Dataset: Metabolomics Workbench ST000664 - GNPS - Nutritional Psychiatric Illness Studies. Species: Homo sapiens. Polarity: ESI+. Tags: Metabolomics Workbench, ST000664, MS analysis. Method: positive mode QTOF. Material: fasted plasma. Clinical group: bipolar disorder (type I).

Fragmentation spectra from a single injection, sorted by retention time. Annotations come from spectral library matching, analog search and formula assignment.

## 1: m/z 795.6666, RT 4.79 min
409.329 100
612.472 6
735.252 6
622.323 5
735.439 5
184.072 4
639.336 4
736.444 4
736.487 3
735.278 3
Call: Ion C46H92NaO8+, likely [2M+Na]+ of C23H46O4; structure open. Another ion of the same compound would help confirm this. Estimated probability 0.92.

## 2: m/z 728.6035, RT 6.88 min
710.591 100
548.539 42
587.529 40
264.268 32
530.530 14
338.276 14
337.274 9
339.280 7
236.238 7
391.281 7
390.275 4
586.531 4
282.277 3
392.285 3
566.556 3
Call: HexCer 18:1;O2/18:0, C42H81NO8, [M+H]+; hexosylceramide by its class-specific fragments. Double-bond positions are not determined.

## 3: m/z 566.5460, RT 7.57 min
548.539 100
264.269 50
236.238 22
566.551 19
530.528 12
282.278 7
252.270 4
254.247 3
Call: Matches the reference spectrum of Cer 36:1;O2: C36H71NO3, ion [M+H]+.
